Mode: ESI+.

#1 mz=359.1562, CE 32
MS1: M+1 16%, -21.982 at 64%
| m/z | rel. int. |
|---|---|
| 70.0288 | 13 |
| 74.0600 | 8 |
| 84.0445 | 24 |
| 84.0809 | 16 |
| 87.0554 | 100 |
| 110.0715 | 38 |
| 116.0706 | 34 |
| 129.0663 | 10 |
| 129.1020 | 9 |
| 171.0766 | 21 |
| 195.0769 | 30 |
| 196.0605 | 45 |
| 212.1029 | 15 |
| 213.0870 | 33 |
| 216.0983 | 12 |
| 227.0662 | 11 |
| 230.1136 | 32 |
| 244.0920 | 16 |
Ion C14H23N4O7+, likely [M+H]+ of C14H22N4O7; structure open. RT = 1.9 min.
Structure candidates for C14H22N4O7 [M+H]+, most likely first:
- Glu-Asn-Pro, NC(=O)CC(NC(=O)C(N)CCC(=O)O)C(=O)N1CCCC1C(=O)O: 0.07
- NC(=O)CC(NC(=O)CCC(N)C(=O)O)C(=O)N1CCCC1C(=O)O (in silico): 0.06
- something else: 0.87

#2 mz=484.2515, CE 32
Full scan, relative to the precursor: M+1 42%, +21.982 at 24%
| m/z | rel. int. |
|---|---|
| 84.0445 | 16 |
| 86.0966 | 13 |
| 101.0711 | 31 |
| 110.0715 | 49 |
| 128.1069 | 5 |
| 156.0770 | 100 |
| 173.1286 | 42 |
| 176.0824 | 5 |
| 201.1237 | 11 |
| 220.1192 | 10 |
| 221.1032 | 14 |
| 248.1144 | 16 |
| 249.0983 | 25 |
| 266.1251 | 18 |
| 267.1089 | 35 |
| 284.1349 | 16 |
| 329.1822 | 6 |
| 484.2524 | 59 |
Assigned ions: 267.1089 C11H15N4O4+, 249.0983 C11H13N4O3+, 173.1286 C8H17N2O2+, 156.0770 C6H10N3O2+, 110.0715 C5H8N3+, 101.0711 C4H9N2O+. Ion C20H34N7O7+, likely [M+H]+ of C20H33N7O7; structure open. Class: Polypeptides. RT = 1.9 min

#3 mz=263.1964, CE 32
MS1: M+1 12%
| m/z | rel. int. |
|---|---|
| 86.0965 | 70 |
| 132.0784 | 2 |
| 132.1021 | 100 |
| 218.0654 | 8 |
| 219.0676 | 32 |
Ion formula C12H27N2O4+; adduct and structure open. Class: Carboxylic acids and derivatives. RT = 1.9 min

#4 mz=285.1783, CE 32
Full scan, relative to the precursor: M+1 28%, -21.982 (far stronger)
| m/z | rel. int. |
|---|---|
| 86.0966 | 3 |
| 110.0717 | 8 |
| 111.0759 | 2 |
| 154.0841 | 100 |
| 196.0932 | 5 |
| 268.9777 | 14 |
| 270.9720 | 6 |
Ion formula C12H26N2NaO4+; adduct and structure open. RT = 1.9 min

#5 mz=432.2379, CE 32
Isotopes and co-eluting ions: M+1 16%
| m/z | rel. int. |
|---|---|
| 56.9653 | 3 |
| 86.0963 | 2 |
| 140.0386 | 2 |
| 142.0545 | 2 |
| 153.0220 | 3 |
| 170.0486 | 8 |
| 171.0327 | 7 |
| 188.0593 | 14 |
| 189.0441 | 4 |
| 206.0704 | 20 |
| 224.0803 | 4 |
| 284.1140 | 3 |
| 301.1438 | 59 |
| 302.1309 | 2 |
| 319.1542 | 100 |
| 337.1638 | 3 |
Unassigned. RT = 1.9 min

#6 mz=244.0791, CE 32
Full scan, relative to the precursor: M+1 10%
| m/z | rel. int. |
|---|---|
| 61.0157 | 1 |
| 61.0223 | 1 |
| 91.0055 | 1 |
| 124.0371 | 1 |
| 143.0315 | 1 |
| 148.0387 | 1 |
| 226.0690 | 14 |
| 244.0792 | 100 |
Assigned ions: 226.0690 C8H13NNaO5+, 124.0371 C4H7NNaO2+. Ion formula C8H15NNaO6+; adduct and structure open. RT = 1.9 min

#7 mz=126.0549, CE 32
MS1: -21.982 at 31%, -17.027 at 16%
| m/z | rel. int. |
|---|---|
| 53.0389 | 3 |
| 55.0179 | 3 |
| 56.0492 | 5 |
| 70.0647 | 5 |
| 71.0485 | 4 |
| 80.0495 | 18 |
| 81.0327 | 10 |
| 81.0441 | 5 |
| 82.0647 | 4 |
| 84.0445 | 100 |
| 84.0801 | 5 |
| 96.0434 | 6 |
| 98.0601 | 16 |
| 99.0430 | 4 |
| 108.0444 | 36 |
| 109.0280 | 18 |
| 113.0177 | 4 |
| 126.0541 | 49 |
Ion formula C6H8NO2+; adduct and structure open. May be an in-source fragment. RT = 2.0 min

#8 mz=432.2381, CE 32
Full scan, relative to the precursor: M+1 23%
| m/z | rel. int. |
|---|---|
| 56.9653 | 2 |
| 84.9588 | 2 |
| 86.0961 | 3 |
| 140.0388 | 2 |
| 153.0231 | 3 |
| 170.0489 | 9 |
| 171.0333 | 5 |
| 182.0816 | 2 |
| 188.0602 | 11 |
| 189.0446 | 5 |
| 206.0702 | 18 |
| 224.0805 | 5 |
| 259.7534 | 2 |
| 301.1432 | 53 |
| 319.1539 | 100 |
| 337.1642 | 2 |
No annotation. RT = 2.0 min

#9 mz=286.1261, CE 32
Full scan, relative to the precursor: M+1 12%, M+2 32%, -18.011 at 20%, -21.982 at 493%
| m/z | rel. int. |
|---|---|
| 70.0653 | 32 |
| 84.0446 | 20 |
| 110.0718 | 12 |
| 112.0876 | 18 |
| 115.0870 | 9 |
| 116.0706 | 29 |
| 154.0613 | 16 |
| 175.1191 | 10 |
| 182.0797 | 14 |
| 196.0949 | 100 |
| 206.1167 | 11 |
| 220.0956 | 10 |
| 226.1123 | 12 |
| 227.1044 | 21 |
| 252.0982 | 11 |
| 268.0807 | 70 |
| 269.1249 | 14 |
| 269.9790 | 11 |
Ion C11H21NNaO6+, likely [M+Na]+ of C11H21NO6; structure open. Class: Carboxylic acids and derivatives. This ion alone may not settle the call. RT = 2.0 min

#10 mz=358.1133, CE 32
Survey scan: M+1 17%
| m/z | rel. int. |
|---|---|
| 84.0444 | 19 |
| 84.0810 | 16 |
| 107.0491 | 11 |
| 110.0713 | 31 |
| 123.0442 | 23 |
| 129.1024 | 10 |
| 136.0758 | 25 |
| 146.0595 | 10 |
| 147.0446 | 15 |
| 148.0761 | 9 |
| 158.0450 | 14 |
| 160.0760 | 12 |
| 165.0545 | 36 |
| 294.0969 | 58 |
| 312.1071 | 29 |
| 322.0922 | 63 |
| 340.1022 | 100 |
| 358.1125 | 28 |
Fragment formulas: 340.1022 C15H18NO8+, 322.0922 C15H16NO7+, 312.1071 C14H18NO7+, 294.0969 C14H16NO6+, 165.0545 C9H9O3+, 136.0758 C8H10NO+. Ion C15H20NO9+, likely [M+H]+ of C15H19NO9; structure open. Class: Carboxylic acids and derivatives. RT = 2.1 min

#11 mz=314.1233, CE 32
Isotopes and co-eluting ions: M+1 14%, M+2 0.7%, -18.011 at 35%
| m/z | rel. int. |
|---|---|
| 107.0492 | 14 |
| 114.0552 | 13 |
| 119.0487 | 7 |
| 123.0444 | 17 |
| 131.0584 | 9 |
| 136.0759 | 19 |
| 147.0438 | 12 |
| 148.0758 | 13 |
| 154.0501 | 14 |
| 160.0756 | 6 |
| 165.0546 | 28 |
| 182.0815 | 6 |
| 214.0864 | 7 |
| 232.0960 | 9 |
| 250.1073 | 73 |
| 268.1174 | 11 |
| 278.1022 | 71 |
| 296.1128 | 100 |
Main product ions: 296.1128 C14H18NO6+, 250.1073 C13H16NO4+. Ion C14H20NO7+, likely [M+H]+ of C14H19NO7; structure open. Class: Carboxylic acids and derivatives. RT = 2.1 min.
Structure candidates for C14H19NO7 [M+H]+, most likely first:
- O=C(O)C(Cc1ccc(O)cc1)NCC1(O)OCC(O)C1O (in silico): 0.13
- O=C(O)C(Cc1ccc(O)cc1)NCC(=O)C(O)C(O)CO (in silico): 0.06
- something else: 0.81

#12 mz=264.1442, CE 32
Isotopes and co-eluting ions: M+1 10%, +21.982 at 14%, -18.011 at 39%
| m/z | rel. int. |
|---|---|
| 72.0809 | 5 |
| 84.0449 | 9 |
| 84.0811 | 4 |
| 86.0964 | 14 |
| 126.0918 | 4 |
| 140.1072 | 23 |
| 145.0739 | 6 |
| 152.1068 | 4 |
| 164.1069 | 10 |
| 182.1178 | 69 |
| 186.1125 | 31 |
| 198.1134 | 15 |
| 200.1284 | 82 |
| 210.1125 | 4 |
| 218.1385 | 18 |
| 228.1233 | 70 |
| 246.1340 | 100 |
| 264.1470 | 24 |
Peaks explained: 246.1340 C11H20NO5+, 228.1233 C11H18NO4+, 200.1284 C10H18NO3+. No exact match. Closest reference: a known compound, CC(C)CC(NC(C=O)C(O)C(O)C(O)CO)C(=O)O ([M+H]+ 294.1547), shifted by -30.0106 (-CH2O). Ion C11H22NO6+, neutral C11H21NO6. The link is tentative. RT = 2.1 min

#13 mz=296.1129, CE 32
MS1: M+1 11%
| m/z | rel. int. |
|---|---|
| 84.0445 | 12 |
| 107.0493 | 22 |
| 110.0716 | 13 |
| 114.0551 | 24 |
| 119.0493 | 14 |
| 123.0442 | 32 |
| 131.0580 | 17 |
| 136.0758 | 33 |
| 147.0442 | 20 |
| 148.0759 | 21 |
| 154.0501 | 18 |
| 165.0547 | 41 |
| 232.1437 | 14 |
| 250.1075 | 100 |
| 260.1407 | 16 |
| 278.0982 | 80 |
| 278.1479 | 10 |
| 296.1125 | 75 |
Ion formula C14H18NO6+; adduct and structure open. Class: Carboxylic acids and derivatives. RT = 2.1 min

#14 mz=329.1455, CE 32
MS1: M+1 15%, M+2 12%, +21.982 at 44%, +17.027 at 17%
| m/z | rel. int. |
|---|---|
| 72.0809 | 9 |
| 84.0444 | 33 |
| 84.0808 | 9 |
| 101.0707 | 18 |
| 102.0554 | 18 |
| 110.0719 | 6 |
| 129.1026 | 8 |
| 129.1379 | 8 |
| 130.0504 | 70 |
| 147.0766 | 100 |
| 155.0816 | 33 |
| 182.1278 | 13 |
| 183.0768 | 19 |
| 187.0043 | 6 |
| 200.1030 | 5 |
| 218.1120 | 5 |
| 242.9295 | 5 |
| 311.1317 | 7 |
Main product ions: 155.0816 C7H11N2O2+, 147.0766 C5H11N2O3+, 130.0504 C5H8NO3+, 84.0444 C4H6NO+. Ion formula C13H21N4O6+; adduct and structure open. Class: Polypeptides. RT = 2.1 min.
Structure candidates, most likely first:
- CC(NC(=O)C1CCC(=O)N1)C(=O)NC(CCC(N)=O)C(=O)O as [M+H]+ (in silico): 0.08
- Glu-Ala-Gln, CC(NC(=O)C(N)CCC(=O)O)C(=O)NC(CCC(N)=O)C(=O)O as [M+H-H2O]+: 0.07
- something else: 0.85

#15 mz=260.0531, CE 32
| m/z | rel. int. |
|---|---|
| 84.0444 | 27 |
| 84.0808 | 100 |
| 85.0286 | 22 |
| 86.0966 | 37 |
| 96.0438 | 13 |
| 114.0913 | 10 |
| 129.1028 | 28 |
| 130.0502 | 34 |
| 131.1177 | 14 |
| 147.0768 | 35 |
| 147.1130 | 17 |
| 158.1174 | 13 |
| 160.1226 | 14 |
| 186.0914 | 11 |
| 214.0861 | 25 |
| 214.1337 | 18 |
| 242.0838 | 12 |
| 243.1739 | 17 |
Ion C8H15KNO6+, likely [M+K]+ of C8H15NO6; structure open. This ion alone may not settle the call. RT = 2.1 min

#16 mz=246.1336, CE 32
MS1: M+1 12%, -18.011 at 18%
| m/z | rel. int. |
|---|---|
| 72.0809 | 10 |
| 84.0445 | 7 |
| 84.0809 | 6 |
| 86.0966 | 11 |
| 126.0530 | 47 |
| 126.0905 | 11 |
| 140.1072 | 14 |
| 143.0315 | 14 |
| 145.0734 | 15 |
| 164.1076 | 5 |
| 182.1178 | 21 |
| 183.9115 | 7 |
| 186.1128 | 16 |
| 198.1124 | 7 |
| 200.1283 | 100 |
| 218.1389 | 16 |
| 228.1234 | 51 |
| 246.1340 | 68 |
Ion formula C11H20NO5+; adduct and structure open. Possibly an in-source product of scan 12. RT = 2.1 min

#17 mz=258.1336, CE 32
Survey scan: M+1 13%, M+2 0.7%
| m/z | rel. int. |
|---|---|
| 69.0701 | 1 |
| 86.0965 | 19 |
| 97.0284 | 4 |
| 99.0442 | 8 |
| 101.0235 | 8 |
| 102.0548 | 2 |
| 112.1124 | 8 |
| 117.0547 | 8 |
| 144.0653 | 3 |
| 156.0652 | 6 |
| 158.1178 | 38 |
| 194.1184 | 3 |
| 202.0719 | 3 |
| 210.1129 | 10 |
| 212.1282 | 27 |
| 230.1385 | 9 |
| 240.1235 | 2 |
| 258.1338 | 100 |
Ion formula C12H20NO5+; adduct and structure open. RT = 2.1 min

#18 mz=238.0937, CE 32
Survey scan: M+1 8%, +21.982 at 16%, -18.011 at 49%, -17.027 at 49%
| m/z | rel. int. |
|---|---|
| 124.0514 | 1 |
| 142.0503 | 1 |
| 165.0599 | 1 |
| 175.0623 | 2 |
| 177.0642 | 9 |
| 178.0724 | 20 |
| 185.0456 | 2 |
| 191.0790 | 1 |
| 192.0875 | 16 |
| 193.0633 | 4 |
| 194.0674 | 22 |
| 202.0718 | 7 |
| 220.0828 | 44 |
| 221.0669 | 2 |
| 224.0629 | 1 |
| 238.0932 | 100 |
[M+H]+, C9H11N5O3, CC(O)C(O)c1cnc2[nH]c(=N)nc(O)c2n1, Biopterin [level 2] No standard was run, so an isomer is possible. Class: Organoheterocyclic compounds > Pteridines and derivatives. RT = 2.1 min

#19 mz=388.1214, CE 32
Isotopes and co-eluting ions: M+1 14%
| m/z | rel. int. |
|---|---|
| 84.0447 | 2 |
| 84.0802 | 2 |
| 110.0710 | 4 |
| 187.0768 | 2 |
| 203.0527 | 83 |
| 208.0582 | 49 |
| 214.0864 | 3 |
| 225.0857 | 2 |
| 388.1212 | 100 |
Peaks explained: 208.0582 C8H11NNaO4+, 203.0527 C6H12NaO6+. Ion C14H23NNaO10+, likely [M+Na]+ of C14H23NO10; structure open. Class: Organooxygen compounds. RT = 2.1 min

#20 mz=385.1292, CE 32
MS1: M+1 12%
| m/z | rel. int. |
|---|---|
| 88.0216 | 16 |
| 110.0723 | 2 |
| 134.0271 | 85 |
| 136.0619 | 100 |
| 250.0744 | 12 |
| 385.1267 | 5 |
Level 2: S-adenosylhomocysteine | C14H20N6O5S | [M+H]+ | Nc1ncnc2c1ncn2C1OC(CSCCC(N)C(=O)O)C(O)C1O Stereochemistry is not determined. RT = 2.2 min

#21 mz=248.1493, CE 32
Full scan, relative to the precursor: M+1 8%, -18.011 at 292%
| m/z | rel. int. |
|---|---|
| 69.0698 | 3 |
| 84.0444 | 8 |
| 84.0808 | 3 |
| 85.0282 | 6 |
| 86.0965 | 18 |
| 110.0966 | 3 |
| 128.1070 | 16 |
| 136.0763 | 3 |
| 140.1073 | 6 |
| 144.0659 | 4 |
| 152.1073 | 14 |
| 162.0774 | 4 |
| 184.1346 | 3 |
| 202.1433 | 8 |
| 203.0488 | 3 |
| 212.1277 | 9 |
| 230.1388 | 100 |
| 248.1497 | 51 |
Ion C11H22NO5+, likely [M+H]+ of C11H21NO5; structure open. Class: Organooxygen compounds. RT = 2.2 min

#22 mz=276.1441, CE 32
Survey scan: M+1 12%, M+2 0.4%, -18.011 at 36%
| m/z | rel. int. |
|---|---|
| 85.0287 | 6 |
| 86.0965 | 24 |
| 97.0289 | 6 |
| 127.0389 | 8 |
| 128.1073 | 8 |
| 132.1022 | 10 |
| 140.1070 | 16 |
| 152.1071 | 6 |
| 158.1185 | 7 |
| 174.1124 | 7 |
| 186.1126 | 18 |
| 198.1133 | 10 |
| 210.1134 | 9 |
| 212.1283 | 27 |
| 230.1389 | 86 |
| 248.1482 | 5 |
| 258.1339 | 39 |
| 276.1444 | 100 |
Main product ions: 258.1339 C12H20NO5+, 230.1389 C11H20NO4+. Level 3: related to the [M+H]+ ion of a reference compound, CC(C)CC(NC(C=O)C(O)C(O)C(O)CO)C(=O)O, with -H2O (-18.0106 Da). That gives C12H22NO6+. Probably water lost: an anhydro form, or an in-source dehydration ion of the same compound; the site is not known. The formula is firmer than the structure. RT = 2.2 min

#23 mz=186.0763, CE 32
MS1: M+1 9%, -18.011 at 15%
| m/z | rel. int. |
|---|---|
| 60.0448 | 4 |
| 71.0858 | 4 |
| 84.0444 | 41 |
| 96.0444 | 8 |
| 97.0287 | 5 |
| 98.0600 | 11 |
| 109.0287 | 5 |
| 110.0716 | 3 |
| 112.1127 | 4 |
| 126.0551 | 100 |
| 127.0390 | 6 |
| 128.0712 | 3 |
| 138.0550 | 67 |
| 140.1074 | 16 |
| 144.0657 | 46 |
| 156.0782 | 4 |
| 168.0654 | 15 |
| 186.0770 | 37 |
Main product ions: 138.0550 C7H8NO2+, 126.0551 C6H8NO2+. Ion formula C8H12NO4+; adduct and structure open. May be an in-source fragment. RT = 2.3 min

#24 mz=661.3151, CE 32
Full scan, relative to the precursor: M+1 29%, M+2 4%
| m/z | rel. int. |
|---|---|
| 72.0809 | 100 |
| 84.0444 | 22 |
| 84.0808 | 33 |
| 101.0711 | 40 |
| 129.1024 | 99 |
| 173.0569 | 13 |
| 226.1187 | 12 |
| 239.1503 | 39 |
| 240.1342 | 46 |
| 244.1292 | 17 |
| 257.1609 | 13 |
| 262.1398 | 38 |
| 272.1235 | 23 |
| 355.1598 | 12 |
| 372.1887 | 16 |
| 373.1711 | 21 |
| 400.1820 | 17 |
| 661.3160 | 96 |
Ion C26H45N8O12+, likely [M+H]+ of C26H44N8O12; structure open. RT = 2.3 min.
Structure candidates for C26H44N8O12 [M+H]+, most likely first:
- CC(C)C(NC(=O)CNC(=O)C(N)CC(=O)O)C(=O)NC(CCC(N)=O)C(=O)NC(CCCCN)C(=O)NC(CC(=O)O)C(=O)O (in silico): 0.11
- something else: 0.89

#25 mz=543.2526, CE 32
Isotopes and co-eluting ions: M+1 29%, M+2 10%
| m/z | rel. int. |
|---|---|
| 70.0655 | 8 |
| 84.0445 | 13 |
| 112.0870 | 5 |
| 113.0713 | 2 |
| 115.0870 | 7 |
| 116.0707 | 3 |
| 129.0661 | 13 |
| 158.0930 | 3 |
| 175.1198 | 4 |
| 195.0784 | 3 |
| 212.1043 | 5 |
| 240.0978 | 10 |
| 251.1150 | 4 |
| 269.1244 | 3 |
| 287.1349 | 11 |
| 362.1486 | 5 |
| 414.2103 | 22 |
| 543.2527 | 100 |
Ion C21H35N8O9+, likely [M+H]+ of C21H34N8O9; structure open. Class: Polypeptides. RT = 2.3 min.
Structure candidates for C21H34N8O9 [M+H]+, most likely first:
- N=C(N)NCCCC(NC(=O)C(CCC(N)=O)NC(=O)C1CCC(=O)N1)C(=O)NC(CCC(=O)O)C(=O)O (in silico): 0.22
- something else: 0.78

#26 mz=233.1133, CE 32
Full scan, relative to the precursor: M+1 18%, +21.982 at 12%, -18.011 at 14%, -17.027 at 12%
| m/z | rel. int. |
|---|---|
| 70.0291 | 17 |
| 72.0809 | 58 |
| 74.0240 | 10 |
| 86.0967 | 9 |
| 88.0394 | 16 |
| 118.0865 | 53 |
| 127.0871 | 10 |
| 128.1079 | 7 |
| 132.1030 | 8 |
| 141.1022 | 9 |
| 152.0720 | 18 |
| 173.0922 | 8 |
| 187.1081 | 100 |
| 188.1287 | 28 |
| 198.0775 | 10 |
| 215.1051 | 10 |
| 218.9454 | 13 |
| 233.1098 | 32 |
Ion C9H17N2O5+, likely [M+H]+ of C9H16N2O5; structure open. Class: Carboxylic acids and derivatives. RT = 2.4 min.
Structure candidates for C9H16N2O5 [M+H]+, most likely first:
- Aspartyl-Valine, CC(C)C(NC(=O)C(N)CC(=O)O)C(=O)O: 0.18
- something else: 0.82

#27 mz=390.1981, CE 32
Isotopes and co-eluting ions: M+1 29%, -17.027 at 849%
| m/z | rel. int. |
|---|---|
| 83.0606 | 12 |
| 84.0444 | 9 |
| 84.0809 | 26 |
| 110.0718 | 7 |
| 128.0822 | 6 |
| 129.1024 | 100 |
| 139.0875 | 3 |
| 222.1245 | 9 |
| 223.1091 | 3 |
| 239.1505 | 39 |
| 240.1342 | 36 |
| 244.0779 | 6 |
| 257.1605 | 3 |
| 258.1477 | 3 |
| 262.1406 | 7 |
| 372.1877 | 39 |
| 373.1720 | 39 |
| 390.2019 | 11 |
Ion C15H28N5O7+, likely [M+H]+ of C15H27N5O7; structure open. RT = 2.4 min.
Structure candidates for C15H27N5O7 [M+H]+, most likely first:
- Gln-Lys-Asp, NCCCCC(NC(=O)C(N)CCC(N)=O)C(=O)NC(CC(=O)O)C(=O)O: 0.48
- something else: 0.52

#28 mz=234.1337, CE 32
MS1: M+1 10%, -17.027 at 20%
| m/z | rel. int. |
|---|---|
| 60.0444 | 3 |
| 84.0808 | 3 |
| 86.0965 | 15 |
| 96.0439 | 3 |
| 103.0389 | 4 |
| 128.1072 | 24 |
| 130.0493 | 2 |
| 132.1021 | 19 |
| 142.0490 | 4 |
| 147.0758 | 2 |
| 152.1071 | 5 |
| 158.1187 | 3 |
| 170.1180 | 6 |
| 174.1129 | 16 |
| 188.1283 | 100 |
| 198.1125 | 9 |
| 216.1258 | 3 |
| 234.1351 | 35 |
Ion C10H20NO5+, likely [M+H]+ of C10H19NO5; structure open. Class: Carboxylic acids and derivatives. RT = 2.4 min.
Structure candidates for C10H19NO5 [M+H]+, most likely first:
- CC(C)CC(NCC(O)CC(=O)O)C(=O)O (in silico): 0.16
- CC(C)CC(NCCC(O)C(=O)O)C(=O)O: 0.11
- something else: 0.73

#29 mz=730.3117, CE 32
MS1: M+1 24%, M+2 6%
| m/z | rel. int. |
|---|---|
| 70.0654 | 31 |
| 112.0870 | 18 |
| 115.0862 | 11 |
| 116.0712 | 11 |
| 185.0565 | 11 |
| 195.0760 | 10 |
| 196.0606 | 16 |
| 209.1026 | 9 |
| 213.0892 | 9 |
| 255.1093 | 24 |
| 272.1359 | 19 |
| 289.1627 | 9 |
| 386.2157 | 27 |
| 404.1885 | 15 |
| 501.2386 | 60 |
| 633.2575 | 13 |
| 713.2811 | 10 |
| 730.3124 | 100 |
Ion C27H44N11O13+, likely [M+H]+ of C27H43N11O13; structure open. Class: Peptidomimetics. RT = 2.4 min.
Structure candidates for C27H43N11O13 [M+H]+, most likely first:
- N=C(N)NCCCC(NC(=O)C(CC(=O)O)NC(=O)C(CC(=O)O)NC(=O)C(N)CC(N)=O)C(=O)NC(CC(N)=O)C(=O)N1CCCC1C(=O)O (in silico): 0.11
- something else: 0.89

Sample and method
Species: Homo sapiens
Acquired on: Thermo Q Exactive HF-X Orbitrap
Preparation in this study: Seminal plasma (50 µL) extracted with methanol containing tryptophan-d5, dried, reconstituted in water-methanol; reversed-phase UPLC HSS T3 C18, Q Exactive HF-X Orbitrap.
Material: seminal plasma
Birth outcome: Not-live birth
Clinical group: low semen quality
Sample metadata: seminal quality: LSQ
Dataset: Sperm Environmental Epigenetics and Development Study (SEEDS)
